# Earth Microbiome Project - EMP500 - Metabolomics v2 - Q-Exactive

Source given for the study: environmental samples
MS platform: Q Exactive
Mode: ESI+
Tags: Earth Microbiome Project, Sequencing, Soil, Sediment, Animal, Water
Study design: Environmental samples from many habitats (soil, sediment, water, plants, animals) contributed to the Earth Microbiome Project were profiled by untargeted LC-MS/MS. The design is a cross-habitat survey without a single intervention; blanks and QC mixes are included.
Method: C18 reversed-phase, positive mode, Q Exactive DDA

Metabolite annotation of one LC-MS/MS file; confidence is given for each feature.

MsmsSpectrum(Title=1, PrecursorCharge="1+", Precursor=441.3370, RetentionTimeS=447, msms=[(69.0702, 37, "C5H9+"), (81.0700, 54, "C6H9+"), (95.0855, 100, "C7H11+"), (107.0855, 63, "C8H11+"), (109.1012, 95, "C8H13+"), (119.0856, 42, "C9H11+"), (121.1012, 65), (123.1167, 35, "C9H15+"), (133.1011, 42), (135.1167, 60), (147.1169, 48), (149.1326, 36, "C11H17+"), (161.1326, 38, "C12H17+"), (163.1479, 36, "C12H19+"), (189.1636, 42, "C14H21+"), (191.1790, 35, "C14H23+"), (243.2109, 38, "C18H27+ loss of C11H18O3"), (423.3658, 62)])
ID: Composition C29H45O3+; not identified further.

MsmsSpectrum(Title=2, PrecursorCharge="1+", Precursor=355.2840, RetentionTimeS=447, msms=[(55.0547, 41, "C4H7+"), (57.0704, 33, "C4H9+"), (67.0546, 45, "C5H7+"), (69.0702, 100, "C5H9+"), (81.0700, 96, "C6H9+"), (83.0856, 79, "C6H11+"), (93.0698, 31, "C7H9+"), (95.0855, 89, "C7H11+"), (97.1011, 72, "C7H13+"), (109.1012, 56, "C8H13+"), (119.0854, 36, "C9H11+"), (121.1012, 38), (123.1169, 33, "C9H15+"), (133.1011, 54), (147.1167, 38), (161.1323, 34, "C12H17+ loss of C9H22O4"), (245.2260, 62, "C18H29+ loss of C3H10O4"), (263.2368, 45, "C18H31O+ loss of C3H8O3")])
ID: Likely formula C21H38O4 ([M+H]+, ion C21H39O4+).

MsmsSpectrum(Title=3, PrecursorCharge="1+", Precursor=435.2870, RetentionTimeS=448, msms=[(55.0547, 4), (57.0339, 4, "C3H5O+"), (67.0546, 9, "C5H7+"), (69.0702, 7, "C5H9+"), (81.0700, 15, "C6H9+"), (83.0856, 8, "C6H11+"), (95.0855, 19, "C7H11+"), (97.1011, 9, "C7H13+"), (109.1012, 11, "C8H13+"), (111.1168, 3), (112.9998, 100, "CH6O4P+"), (123.1168, 6, "C9H15+"), (169.0260, 97, "C4H10O5P+"), (187.0365, 10, "C4H12O6P+")])
ID: Likely formula C22H43O6P ([M+H]+, ion C22H44O6P+).
Ranked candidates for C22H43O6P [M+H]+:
CCCCCCCCC=CCCCCCCC=COCC(O)COP(=O)(O)OC (in silico) (15%)
not listed (85%)

MsmsSpectrum(Title=4, PrecursorCharge="1+", Precursor=429.3727, RetentionTimeS=450, msms=[(57.0703, 10, "C4H9+"), (69.0702, 9, "C5H9+"), (71.0860, 8, "C5H11+"), (81.0699, 9, "C6H9+"), (83.0855, 7, "C6H11+"), (95.0855, 19, "C7H11+"), (97.1011, 7, "C7H13+"), (105.0699, 8, "C8H9+"), (107.0854, 7, "C8H11+"), (109.1012, 13, "C8H13+"), (121.1011, 9), (131.0856, 7, "C10H11+"), (133.1010, 19), (157.1011, 16, "C12H13+"), (159.1166, 8, "C12H15+"), (163.1122, 8, "C11H15O+"), (393.3514, 18, "C29H45+ loss of 2 H2O"), (411.3622, 100, "C29H47O+ loss of H2O")])
ID: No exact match. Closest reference: cholestan-6-oxo-3,5-diol (LMST01010126), CC(C)CCCC(C)C1CCC2C3CC(=O)C4(O)CC(O)CCC4(C)C3CCC12C ([M+H-H2O]+ 401.3414), shifted by +28.0313 (+C2H4). (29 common, 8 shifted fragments) That gives C29H49O2+. Treat the relationship as a lead only.

MsmsSpectrum(Title=5, PrecursorCharge="1+", Precursor=179.1429, RetentionTimeS=450, msms=[(55.0547, 16, "C4H7+ loss of C8H12O"), (67.0545, 59, "C5H7+ loss of C7H12O"), (69.0701, 12, "C5H9+ loss of C7H10O"), (79.0544, 44, "C6H7+ loss of C6H12O"), (81.0336, 13, "C5H5O+ loss of C7H14"), (81.0700, 75, "C6H9+ loss of C6H10O"), (83.0492, 28, "C5H7O+ loss of C7H12"), (83.0856, 18, "C6H11+ loss of C6H8O"), (91.0542, 38, "C7H7+ loss of C5H12O"), (93.0699, 33, "C7H9+ loss of C5H10O"), (95.0855, 63, "C7H11+ loss of C5H8O"), (97.0648, 34, "C6H9O+ loss of C6H10"), (105.0698, 24, "C8H9+ loss of C4H10O"), (109.1011, 13, "C8H13+ loss of C4H6O"), (119.0855, 34, "C9H11+ loss of C3H8O"), (133.1010, 26), (161.1324, 25, "C12H17+ loss of H2O"), (179.1429, 100, "precursor")])
ID: Composition C12H19O+; not identified further.

MsmsSpectrum(Title=6, PrecursorCharge="1+", Precursor=161.1323, RetentionTimeS=451, msms=[(55.0547, 1, "C4H7+ loss of C8H10"), (67.0545, 8, "C5H7+ loss of C7H10"), (69.0702, 2, "C5H9+ loss of C7H8"), (79.0543, 12, "C6H7+ loss of C6H10"), (81.0700, 10, "C6H9+ loss of C6H8"), (83.0856, 1, "C6H11+ loss of C6H6"), (91.0541, 26, "C7H7+ loss of C5H10"), (93.0698, 8, "C7H9+ loss of C5H8"), (95.0854, 6, "C7H11+ loss of C5H6"), (105.0698, 24, "C8H9+ loss of C4H8"), (107.0853, 1, "C8H11+ loss of C4H6"), (117.0696, 1), (119.0854, 26, "C9H11+ loss of C3H6"), (133.1010, 21), (159.1168, 2), (161.1324, 100, "precursor")])
ID: Composition C12H17+; not identified further.

MsmsSpectrum(Title=7, PrecursorCharge="1+", Precursor=245.2261, RetentionTimeS=454, msms=[(67.0546, 12, "C5H7+ loss of C13H22"), (81.0700, 19, "C6H9+ loss of C12H20"), (91.0542, 14, "C7H7+ loss of C11H22"), (93.0697, 16, "C7H9+ loss of C11H20"), (95.0855, 28, "C7H11+ loss of C11H18"), (105.0699, 18, "C8H9+ loss of C10H20"), (107.0855, 16, "C8H11+ loss of C10H18"), (109.1010, 15, "C8H13+ loss of C10H16"), (119.0856, 24, "C9H11+ loss of C9H18"), (121.1012, 23), (133.1012, 33), (135.1164, 13), (147.1166, 31), (149.1326, 16, "C11H17+ loss of C7H12"), (161.1324, 31, "C12H17+ loss of C6H12"), (163.1478, 15, "C12H19+ loss of C6H10"), (175.1481, 23, "C13H19+ loss of C5H10"), (245.2263, 100, "precursor")])
ID: Composition C18H29+; not identified further.

MsmsSpectrum(Title=8, PrecursorCharge="1+", Precursor=185.1173, RetentionTimeS=456, msms=[(55.0183, 6, "C3H3O+ loss of C7H14O2"), (55.0547, 73, "C4H7+ loss of C6H10O3"), (67.0546, 17, "C5H7+ loss of C5H10O3"), (69.0338, 11, "C4H5O+ loss of C6H12O2"), (69.0702, 23, "C5H9+ loss of C5H8O3"), (79.0544, 23, "C6H7+ loss of C4H10O3"), (81.0700, 18, "C6H9+ loss of C4H8O3"), (83.0492, 5, "C5H7O+ loss of C5H10O2"), (83.0856, 50, "C6H11+ loss of C4H6O3"), (93.0699, 15, "C7H9+ loss of C3H8O3"), (97.1012, 100, "C7H13+ loss of C3H4O3"), (107.0855, 37, "C8H11+ loss of C2H6O3"), (111.0803, 5, "C7H11O+ loss of C3H6O2"), (112.9998, 12), (125.0961, 50, "C8H13O+ loss of C2H4O2"), (135.0805, 8, "C9H11O+ loss of CH6O2"), (135.1168, 10), (153.1272, 7)])
ID: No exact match. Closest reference: Azelaic acid, O=C(O)CCCCCCCC(=O)O ([M+H-H2O]+ 171.1016), shifted by +14.0157 (+CH2). (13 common, 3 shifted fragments) Ion formula C10H17O3+. Probably one more CH2 (methylated form or homolog); the site is not known. Treat the relationship as a lead only.

MsmsSpectrum(Title=9, PrecursorCharge="1+", Precursor=446.3267, RetentionTimeS=457, msms=[(81.0699, 3), (119.0490, 8, "C8H7O+"), (123.0438, 8, "C7H7O2+"), (136.0756, 100, "C8H10NO+"), (147.0434, 7, "C9H7O2+"), (165.0545, 61, "C9H9O3+"), (182.0811, 83, "C9H12NO3+")])
ID: Composition C27H44NO4+; not identified further. Likely class: Carboxylic acids and derivatives.

MsmsSpectrum(Title=10, PrecursorCharge="1+", Precursor=263.2368, RetentionTimeS=457, msms=[(57.0703, 16, "C4H9+"), (67.0545, 30, "C5H7+ loss of C13H24O"), (81.0700, 53, "C6H9+ loss of C12H22O"), (93.0699, 16, "C7H9+ loss of C11H22O"), (95.0855, 51, "C7H11+ loss of C11H20O"), (107.0855, 15, "C8H11+ loss of C10H20O"), (109.1012, 33, "C8H13+ loss of C10H18O"), (119.0854, 16, "C9H11+ loss of C9H20O"), (121.1011, 22), (123.1167, 19, "C9H15+ loss of C9H16O"), (133.1011, 25), (135.1167, 17), (147.1167, 19), (149.1324, 15, "C11H17+ loss of C7H14O"), (161.1324, 18, "C12H17+ loss of C6H14O"), (175.1480, 13, "C13H19+ loss of C5H12O"), (245.2263, 62, "C18H29+ loss of H2O"), (263.2368, 100, "precursor")])
ID: Composition C18H31O+; not identified further. Likely class: Fatty Acyls.

MsmsSpectrum(Title=11, PrecursorCharge="1+", Precursor=327.2682, RetentionTimeS=459, msms=[(69.0702, 24, "C5H9+"), (81.0700, 33, "C6H9+"), (83.0856, 21, "C6H11+"), (95.0855, 75, "C7H11+"), (105.0700, 27, "C8H9+"), (107.0854, 77, "C8H11+"), (109.1012, 50, "C8H13+"), (119.0855, 27, "C9H11+"), (121.1011, 59), (133.1011, 100), (135.1165, 22), (147.1167, 73), (161.1328, 20, "C12H17+ loss of C11H18O"), (173.1324, 27, "C13H17+ loss of C10H18O"), (175.1478, 37, "C13H19+ loss of C10H16O"), (189.1636, 76, "C14H21+ loss of C9H14O"), (309.2567, 21, "C23H33+ loss of H2O"), (327.2680, 92, "precursor")])
ID: Composition C23H35O+; not identified further. Another ion of the same compound would help confirm this.

MsmsSpectrum(Title=12, PrecursorCharge="1+", Precursor=307.2259, RetentionTimeS=459, msms=[(67.0545, 23, "C5H7+"), (69.0701, 16, "C5H9+"), (79.0542, 11, "C6H7+"), (81.0700, 36, "C6H9+"), (83.0856, 18, "C6H11+"), (93.0697, 11, "C7H9+"), (95.0491, 16, "C6H7O+"), (95.0855, 41, "C7H11+"), (97.1011, 16, "C7H13+"), (107.0856, 12, "C8H11+"), (109.1011, 27, "C8H13+ loss of C11H18O3"), (121.1010, 12), (123.1167, 13, "C9H15+ loss of C10H16O3"), (151.1117, 21, "C10H15O+ loss of C9H16O2"), (163.1120, 11, "C11H15O+ loss of C8H16O2"), (177.1273, 11, "C12H17O+ loss of C7H14O2"), (275.1992, 21), (307.2238, 100, "precursor")])
ID: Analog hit: FA 18:3 methyl ester | [M+H]+ | delta +13.9793 | +O -H2. 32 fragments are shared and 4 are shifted. Ion C19H31O3+, neutral C19H30O3. Likely change: CH2 oxidized to a carbonyl. The formula is firmer than the structure.

MsmsSpectrum(Title=13, PrecursorCharge="1+", Precursor=189.1635, RetentionTimeS=459, msms=[(55.0547, 3, "C4H7+ loss of C10H14"), (67.0544, 3, "C5H7+ loss of C9H14"), (69.0701, 3, "C5H9+ loss of C9H12"), (81.0700, 9, "C6H9+ loss of C8H12"), (83.0856, 2, "C6H11+ loss of C8H10"), (91.0542, 11, "C7H7+ loss of C7H14"), (93.0700, 5, "C7H9+ loss of C7H12"), (95.0855, 18, "C7H11+ loss of C7H10"), (105.0698, 21, "C8H9+ loss of C6H12"), (107.0854, 11, "C8H11+ loss of C6H10"), (109.1011, 5, "C8H13+ loss of C6H8"), (119.0855, 28, "C9H11+ loss of C5H10"), (121.1011, 9), (133.1011, 39), (147.1166, 27), (161.1325, 8, "C12H17+ loss of C2H4"), (171.1162, 3), (189.1637, 100, "precursor")])
ID: Composition C14H21+; not identified further.

MsmsSpectrum(Title=14, PrecursorCharge="1+", Precursor=383.3311, RetentionTimeS=461, msms=[(69.0702, 20, "C5H9+"), (81.0701, 28, "C6H9+"), (95.0857, 28, "C7H11+"), (109.1013, 16, "C8H13+"), (121.1010, 16), (133.1009, 16), (145.1008, 17, "C11H13+"), (147.1166, 21), (159.1168, 20, "C12H15+"), (173.1322, 15, "C13H17+"), (187.1482, 12, "C14H19+ loss of C13H24O"), (201.1637, 19, "C15H21+ loss of C12H22O"), (239.1790, 14, "C18H23+ loss of C9H20O"), (253.1948, 15, "C19H25+ loss of C8H18O"), (255.2101, 13, "C19H27+ loss of C8H16O"), (271.2040, 30), (365.3210, 38, "C27H41+ loss of H2O"), (383.3305, 100, "precursor")])
ID: Composition C27H43O+; not identified further. Likely class: Steroids and steroid derivatives.

MsmsSpectrum(Title=15, PrecursorCharge="1+", Precursor=365.3206, RetentionTimeS=461, msms=[(69.0703, 14, "C5H9+"), (81.0701, 18, "C6H9+"), (83.0857, 10, "C6H11+"), (95.0855, 17, "C7H11+"), (109.1012, 19, "C8H13+"), (121.1009, 12), (133.1009, 12), (135.1166, 14), (145.1012, 11, "C11H13+"), (147.1170, 11), (149.1321, 11, "C11H17+"), (159.1166, 16, "C12H15+"), (161.1324, 16, "C12H17+"), (173.1327, 11, "C13H17+ loss of C14H24"), (199.1481, 11, "C15H19+ loss of C12H22"), (213.1634, 13, "C16H21+ loss of C11H20"), (255.2109, 17, "C19H27+ loss of C8H14"), (365.3202, 100, "precursor")])
ID: Composition C27H41+; not identified further.

MsmsSpectrum(Title=16, PrecursorCharge="1+", Precursor=385.2374, RetentionTimeS=462, msms=[(55.0547, 23, "C4H7+"), (67.0546, 20, "C5H7+"), (79.0543, 11, "C6H7+"), (91.0542, 12, "C7H7+"), (95.0128, 9, "C5H3O2+"), (95.0854, 9, "C7H11+"), (107.0491, 100, "C7H7O+"), (107.0855, 14, "C8H11+"), (109.1012, 42, "C8H13+"), (117.0698, 8, "C9H9+"), (123.0439, 12, "C7H7O2+"), (131.0855, 14, "C10H11+"), (133.1011, 17), (149.0960, 68, "C10H13O+"), (151.1115, 8, "C10H15O+"), (173.1325, 37, "C13H17+"), (201.1272, 9, "C14H17O+ loss of C10H16O3"), (219.1379, 25, "C14H19O2+ loss of C10H14O2")])
ID: Composition C24H33O4+; not identified further.

MsmsSpectrum(Title=17, PrecursorCharge="1+", Precursor=219.1380, RetentionTimeS=462, msms=[(67.0546, 68, "C5H7+ loss of C9H12O2"), (81.0700, 18, "C6H9+ loss of C8H10O2"), (91.0541, 21, "C7H7+ loss of C7H12O2"), (93.0698, 15, "C7H9+ loss of C7H10O2"), (95.0127, 35, "C5H3O2+ loss of C9H16"), (105.0699, 18, "C8H9+ loss of C6H10O2"), (107.0855, 25, "C8H11+ loss of C6H8O2"), (109.1012, 100, "C8H13+ loss of C6H6O2"), (117.0698, 18, "C9H9+ loss of C5H10O2"), (119.0854, 14, "C9H11+ loss of C5H8O2"), (123.0440, 29, "C7H7O2+ loss of C7H12"), (131.0855, 29, "C10H11+ loss of C4H8O2"), (133.1011, 23), (145.1011, 15, "C11H13+ loss of C3H6O2"), (159.1169, 19, "C12H15+ loss of C2H4O2"), (173.1325, 43, "C13H17+ loss of CH2O2"), (201.1272, 15, "C14H17O+ loss of H2O"), (219.1378, 26, "precursor")])
ID: Composition C14H19O2+; not identified further. Co-elutes with 16, which gives this ion as a fragment: possibly formed in the source.

MsmsSpectrum(Title=18, PrecursorCharge="1+", Precursor=399.3250, RetentionTimeS=462, msms=[(69.0702, 40, "C5H9+"), (81.0700, 64, "C6H9+"), (95.0854, 95, "C7H11+"), (97.1011, 59, "C7H13+"), (105.0698, 42, "C8H9+"), (107.0855, 55, "C8H11+"), (109.1012, 59, "C8H13+"), (121.1013, 49), (133.1010, 43), (135.1167, 50), (147.1169, 74), (149.1323, 53, "C11H17+"), (161.1330, 76, "C12H17+"), (189.1632, 40, "C14H21+"), (215.1799, 42, "C16H23+ loss of C11H20O2"), (243.2102, 40, "C18H27+ loss of C9H16O2"), (257.2258, 100, "C19H29+ loss of C8H14O2"), (263.2007, 57, "C17H27O2+ loss of C10H16")])
ID: Likely formula C27H46O4 ([M+H-2H2O]+, ion C27H43O2+).
Ranked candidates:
3beta,7beta-Dihydroxy-5beta-cholestan-26-oic acid, CC(CCCC(C)C1CCC2C3C(O)CC4CC(O)CCC4(C)C3CCC12C)C(=O)O as [M+H-2H2O]+ (21%)
3-hydroxy-5-cholestenoic acid, CC(CCCC(C)C1CCC2C3CC=C4CC(O)CCC4(C)C3CCC12C)C(=O)O as [M+H-H2O]+ (20%)
not listed (59%)

MsmsSpectrum(Title=19, PrecursorCharge="1+", Precursor=217.1951, RetentionTimeS=464, msms=[(69.0702, 70, "C5H9+ loss of C11H16"), (81.0700, 15, "C6H9+ loss of C10H16"), (93.0699, 8, "C7H9+ loss of C9H16"), (95.0855, 52, "C7H11+ loss of C9H14"), (105.0698, 18, "C8H9+ loss of C8H16"), (107.0854, 22, "C8H11+ loss of C8H14"), (109.1011, 35, "C8H13+ loss of C8H12"), (119.0854, 23, "C9H11+ loss of C7H14"), (121.1011, 34), (123.1167, 19, "C9H15+ loss of C7H10"), (133.1011, 20), (135.1167, 30), (147.1167, 35), (149.1326, 12, "C11H17+ loss of C5H8"), (161.1323, 41, "C12H17+ loss of C4H8"), (174.1402, 13, "C13H18+•"), (175.1479, 17, "C13H19+ loss of C3H6"), (217.1950, 100, "precursor")])
ID: Composition C16H25+; not identified further.

MsmsSpectrum(Title=20, PrecursorCharge="1+", Precursor=203.1794, RetentionTimeS=464, msms=[(67.0546, 3, "C5H7+ loss of C10H16"), (69.0702, 4, "C5H9+ loss of C10H14"), (81.0700, 11, "C6H9+ loss of C9H14"), (83.0856, 3, "C6H11+ loss of C9H12"), (91.0543, 3, "C7H7+ loss of C8H16"), (93.0699, 6, "C7H9+ loss of C8H14"), (95.0855, 25, "C7H11+ loss of C8H12"), (105.0698, 27, "C8H9+ loss of C7H14"), (107.0855, 14, "C8H11+ loss of C7H12"), (109.1011, 18, "C8H13+ loss of C7H10"), (119.0855, 21, "C9H11+ loss of C6H12"), (121.1011, 16), (123.1168, 4, "C9H15+ loss of C6H8"), (133.1011, 27), (147.1167, 54), (161.1324, 17, "C12H17+ loss of C3H6"), (175.1479, 5, "C13H19+ loss of C2H4"), (203.1794, 100, "precursor")])
ID: Composition C15H23+; not identified further.
